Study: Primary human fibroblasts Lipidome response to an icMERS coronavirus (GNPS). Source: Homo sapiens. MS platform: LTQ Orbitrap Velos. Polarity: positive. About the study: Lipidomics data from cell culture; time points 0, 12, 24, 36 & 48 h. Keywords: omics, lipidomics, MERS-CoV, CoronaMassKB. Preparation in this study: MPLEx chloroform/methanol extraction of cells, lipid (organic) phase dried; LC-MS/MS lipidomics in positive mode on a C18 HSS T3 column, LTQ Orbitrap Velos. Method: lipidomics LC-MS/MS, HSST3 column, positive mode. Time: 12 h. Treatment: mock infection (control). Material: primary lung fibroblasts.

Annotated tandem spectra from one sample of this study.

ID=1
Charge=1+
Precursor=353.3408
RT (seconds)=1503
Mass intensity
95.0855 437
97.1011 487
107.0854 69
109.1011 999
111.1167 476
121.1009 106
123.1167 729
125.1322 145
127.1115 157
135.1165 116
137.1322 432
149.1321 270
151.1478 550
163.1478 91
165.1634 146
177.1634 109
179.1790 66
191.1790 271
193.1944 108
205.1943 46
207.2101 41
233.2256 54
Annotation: Fragment formulas: 123.1167 C9H15+, 109.1011 C8H13+. C23H45O2+; most likely C23H44O2 as [M+H]+. No structure assigned.

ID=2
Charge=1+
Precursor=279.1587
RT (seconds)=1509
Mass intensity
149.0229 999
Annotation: Dibutyl phthalate, C16H22O4, [M+H]+, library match (level 2). SMILES CCCCOC(=O)c1ccccc1C(=O)OCCCC Stereochemistry is not determined.

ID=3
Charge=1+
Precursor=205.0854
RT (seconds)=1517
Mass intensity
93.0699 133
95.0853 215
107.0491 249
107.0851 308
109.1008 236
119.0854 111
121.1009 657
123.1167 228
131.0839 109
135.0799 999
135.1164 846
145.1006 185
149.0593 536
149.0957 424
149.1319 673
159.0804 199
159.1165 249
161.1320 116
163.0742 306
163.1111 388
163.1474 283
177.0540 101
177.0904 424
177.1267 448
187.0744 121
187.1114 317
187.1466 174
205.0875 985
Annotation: Assigned ions: 149.0957 C10H13O+, 149.0593 C9H9O2+, 135.0799 C9H11O+, 121.1009 C9H13+. Composition C12H13O3+; not identified further.

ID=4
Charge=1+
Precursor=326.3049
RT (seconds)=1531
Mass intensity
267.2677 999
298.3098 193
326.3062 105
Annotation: Assigned ions: 298.3098 C19H40NO+, 267.2677 C18H35O+. C20H40NO2+; most likely C20H39NO2 as [M+H]+. No structure assigned.
Possible structures for C20H39NO2 [M+H]+ (probability): 0.13 N-(2-oxoethyl)octadecanamide, CCCCCCCCCCCCCCCCCC(=O)NCC=O | 0.87 other

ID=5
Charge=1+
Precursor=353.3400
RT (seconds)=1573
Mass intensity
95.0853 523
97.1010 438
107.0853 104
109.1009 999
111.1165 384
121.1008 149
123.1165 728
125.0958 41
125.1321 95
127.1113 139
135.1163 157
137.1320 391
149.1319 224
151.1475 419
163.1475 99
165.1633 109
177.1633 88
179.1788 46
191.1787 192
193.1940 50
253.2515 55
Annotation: Main product ions: 123.1165 C9H15+, 109.1009 C8H13+, 97.1010 C7H13+, 95.0853 C7H11+. C23H45O2+; most likely C23H44O2 as [M+H]+. No structure assigned.

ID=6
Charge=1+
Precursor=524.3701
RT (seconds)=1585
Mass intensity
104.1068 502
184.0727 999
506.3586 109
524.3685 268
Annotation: Main product ions: 506.3586 C26H53NO6P+, 184.0727 C5H15NO4P+, 104.1068 C5H14NO+. Level 3: LPC 18:0 | C26H54NO7P | [M+H]+.

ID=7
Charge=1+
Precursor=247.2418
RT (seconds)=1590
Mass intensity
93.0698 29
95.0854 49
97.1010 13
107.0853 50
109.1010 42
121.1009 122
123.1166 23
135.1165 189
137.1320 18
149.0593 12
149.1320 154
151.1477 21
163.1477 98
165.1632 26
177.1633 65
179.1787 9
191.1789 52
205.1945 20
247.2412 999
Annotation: Main product ions: 149.1320 C11H17+, 135.1165 C10H15+, 121.1009 C9H13+. Composition C18H31+; not identified further.

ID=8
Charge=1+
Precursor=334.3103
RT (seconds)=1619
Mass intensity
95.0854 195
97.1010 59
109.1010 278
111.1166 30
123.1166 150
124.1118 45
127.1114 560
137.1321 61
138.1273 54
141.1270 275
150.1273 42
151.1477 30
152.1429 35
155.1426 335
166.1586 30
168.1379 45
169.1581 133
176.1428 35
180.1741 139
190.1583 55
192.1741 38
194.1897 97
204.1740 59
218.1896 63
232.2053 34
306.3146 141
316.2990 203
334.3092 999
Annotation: Peaks explained: 155.1426 C10H19O+, 141.1270 C9H17O+, 127.1114 C8H15O+, 109.1010 C8H13+. Composition C22H40NO+; not identified further.

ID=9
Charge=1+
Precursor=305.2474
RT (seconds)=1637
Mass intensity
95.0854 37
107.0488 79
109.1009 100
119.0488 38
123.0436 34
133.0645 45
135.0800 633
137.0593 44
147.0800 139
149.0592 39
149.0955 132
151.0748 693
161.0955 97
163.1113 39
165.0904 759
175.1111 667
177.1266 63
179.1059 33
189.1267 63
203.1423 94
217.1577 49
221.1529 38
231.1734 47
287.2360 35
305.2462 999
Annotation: Fragment formulas: 175.1111 C12H15O+, 165.0904 C10H13O2+, 151.0748 C9H11O2+, 135.0800 C9H11O+. Composition C20H33O2+; not identified further.

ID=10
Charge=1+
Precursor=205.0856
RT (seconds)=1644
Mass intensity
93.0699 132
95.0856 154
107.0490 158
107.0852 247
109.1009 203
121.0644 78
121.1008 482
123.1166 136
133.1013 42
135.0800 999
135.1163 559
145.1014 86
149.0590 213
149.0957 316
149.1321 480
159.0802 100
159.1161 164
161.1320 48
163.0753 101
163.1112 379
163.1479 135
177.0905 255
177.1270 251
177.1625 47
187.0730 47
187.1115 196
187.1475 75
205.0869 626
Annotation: Fragment formulas: 149.0957 C10H13O+, 135.0800 C9H11O+, 121.1008 C9H13+. Composition C12H13O3+; not identified further.

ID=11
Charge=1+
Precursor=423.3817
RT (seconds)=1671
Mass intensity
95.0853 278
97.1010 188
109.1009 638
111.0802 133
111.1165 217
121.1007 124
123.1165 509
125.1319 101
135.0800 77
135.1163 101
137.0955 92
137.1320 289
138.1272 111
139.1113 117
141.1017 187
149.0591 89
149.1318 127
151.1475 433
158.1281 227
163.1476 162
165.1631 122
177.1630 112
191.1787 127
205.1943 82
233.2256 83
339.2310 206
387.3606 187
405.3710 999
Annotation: Peaks explained: 405.3710 C27H49O2+, 151.1475 C11H19+, 137.1320 C10H17+, 123.1165 C9H15+, 109.1009 C8H13+, 95.0853 C7H11+. Composition C27H51O3+; not identified further.

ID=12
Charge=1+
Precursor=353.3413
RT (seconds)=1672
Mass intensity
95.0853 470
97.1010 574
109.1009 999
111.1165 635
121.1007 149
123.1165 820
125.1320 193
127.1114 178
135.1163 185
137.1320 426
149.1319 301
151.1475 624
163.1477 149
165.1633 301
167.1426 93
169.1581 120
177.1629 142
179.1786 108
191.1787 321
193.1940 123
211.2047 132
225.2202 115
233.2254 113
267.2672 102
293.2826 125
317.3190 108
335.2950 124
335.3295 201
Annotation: C23H45O2+; most likely C23H44O2 as [M+H]+. No structure assigned.

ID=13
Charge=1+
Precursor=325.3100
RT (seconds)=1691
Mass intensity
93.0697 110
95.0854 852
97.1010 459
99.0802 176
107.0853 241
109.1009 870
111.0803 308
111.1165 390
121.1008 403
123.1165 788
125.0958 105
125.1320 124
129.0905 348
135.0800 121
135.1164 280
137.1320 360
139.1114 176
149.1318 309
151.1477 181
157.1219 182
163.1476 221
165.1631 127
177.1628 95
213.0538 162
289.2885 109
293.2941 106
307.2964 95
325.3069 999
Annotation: Peaks explained: 123.1165 C9H15+, 109.1009 C8H13+, 95.0854 C7H11+. C21H41O2+; most likely C21H40O2 as [M+H]+. No structure assigned.

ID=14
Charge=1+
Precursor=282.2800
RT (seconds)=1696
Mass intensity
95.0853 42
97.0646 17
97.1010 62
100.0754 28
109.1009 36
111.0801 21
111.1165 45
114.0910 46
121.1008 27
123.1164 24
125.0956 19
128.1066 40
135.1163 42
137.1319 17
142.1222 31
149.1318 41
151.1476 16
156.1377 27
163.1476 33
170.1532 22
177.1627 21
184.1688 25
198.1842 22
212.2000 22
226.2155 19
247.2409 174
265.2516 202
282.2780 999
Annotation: The precursor loses H3N (ammonia) to 265.2516. C18H35NO, seen as [M+H]+: FA 18:1 amide. The chain is known only by its carbons and double bonds.

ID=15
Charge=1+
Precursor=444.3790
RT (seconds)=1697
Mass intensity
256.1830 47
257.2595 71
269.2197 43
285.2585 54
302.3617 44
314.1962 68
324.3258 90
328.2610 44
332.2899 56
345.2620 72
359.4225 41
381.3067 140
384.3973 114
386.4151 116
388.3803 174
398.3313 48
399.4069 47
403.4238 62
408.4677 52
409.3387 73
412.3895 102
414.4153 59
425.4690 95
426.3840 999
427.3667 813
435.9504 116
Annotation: Not annotated.

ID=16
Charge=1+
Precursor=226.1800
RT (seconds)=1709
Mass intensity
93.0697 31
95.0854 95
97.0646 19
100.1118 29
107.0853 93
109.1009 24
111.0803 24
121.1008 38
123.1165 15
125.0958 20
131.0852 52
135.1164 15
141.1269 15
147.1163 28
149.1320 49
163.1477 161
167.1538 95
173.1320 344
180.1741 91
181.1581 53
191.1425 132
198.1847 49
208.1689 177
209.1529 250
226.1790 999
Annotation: Composition C13H24NO2+; not identified further.

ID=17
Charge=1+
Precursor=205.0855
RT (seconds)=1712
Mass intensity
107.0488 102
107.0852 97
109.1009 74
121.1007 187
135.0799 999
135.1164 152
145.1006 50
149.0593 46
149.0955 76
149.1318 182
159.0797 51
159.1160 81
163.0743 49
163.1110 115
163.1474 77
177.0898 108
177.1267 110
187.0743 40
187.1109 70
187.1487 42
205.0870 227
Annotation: Peaks explained: 177.0898 C11H13O2+, 135.0799 C9H11O+, 121.1007 C9H13+, 107.0488 C7H7O+. Composition C12H13O3+; not identified further.

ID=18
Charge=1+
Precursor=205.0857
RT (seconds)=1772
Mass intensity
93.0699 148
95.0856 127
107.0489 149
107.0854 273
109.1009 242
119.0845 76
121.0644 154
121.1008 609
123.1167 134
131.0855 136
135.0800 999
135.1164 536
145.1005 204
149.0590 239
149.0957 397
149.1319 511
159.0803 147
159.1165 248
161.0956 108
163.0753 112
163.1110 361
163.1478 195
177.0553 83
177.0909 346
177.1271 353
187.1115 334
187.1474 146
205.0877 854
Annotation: Main product ions: 177.0909 C11H13O2+, 149.0957 C10H13O+, 135.0800 C9H11O+, 121.1008 C9H13+. Composition C12H13O3+; not identified further.

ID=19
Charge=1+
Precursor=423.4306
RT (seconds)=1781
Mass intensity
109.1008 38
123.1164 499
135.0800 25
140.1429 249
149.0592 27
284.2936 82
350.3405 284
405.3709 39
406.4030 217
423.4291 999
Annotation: Assigned ions: 406.4030 C27H52NO+, 350.3405 C23H44NO+, 140.1429 C9H18N+, 123.1164 C9H15+. C27H55N2O+; most likely C27H54N2O as [M+H]+. No structure assigned.
Possible structures for C27H54N2O [M+H]+ (probability): 0.56 N-(2,2,6,6-tetramethylpiperidin-4-yl)octadecanamide, CCCCCCCCCCCCCCCCCC(=O)NC1CC(C)(C)NC(C)(C)C1 | 0.44 other

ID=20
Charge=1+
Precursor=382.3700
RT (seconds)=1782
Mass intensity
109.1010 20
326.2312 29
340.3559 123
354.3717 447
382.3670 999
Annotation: Fragments: 354.3717 C23H48NO+, 340.3559 C22H46NO+, 109.1010 C8H13+. Composition C24H48NO2+; not identified further.

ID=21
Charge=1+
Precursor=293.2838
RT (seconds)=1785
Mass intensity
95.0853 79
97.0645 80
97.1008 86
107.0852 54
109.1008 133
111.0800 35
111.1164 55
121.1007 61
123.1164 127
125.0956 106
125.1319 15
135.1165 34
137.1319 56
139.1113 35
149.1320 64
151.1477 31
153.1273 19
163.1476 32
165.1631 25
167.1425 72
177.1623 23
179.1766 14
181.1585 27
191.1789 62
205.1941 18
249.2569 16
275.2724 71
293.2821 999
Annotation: Peaks explained: 125.0956 C8H13O+, 123.1164 C9H15+, 109.1008 C8H13+, 97.1008 C7H13+, 97.0645 C6H9O+, 95.0853 C7H11+. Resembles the [M+H-H2O]+ spectrum of Lactobacillic acid (CCCCCCC1CC1CCCCCCCCCC(=O)O, m/z 279.2682); the precursor differs by +CH2. Ion formula C20H37O+. Likely change: one more CH2 (methylated form or homolog). Treat the relationship as a lead only.

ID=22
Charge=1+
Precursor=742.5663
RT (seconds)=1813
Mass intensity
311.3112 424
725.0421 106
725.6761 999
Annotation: Unknown.
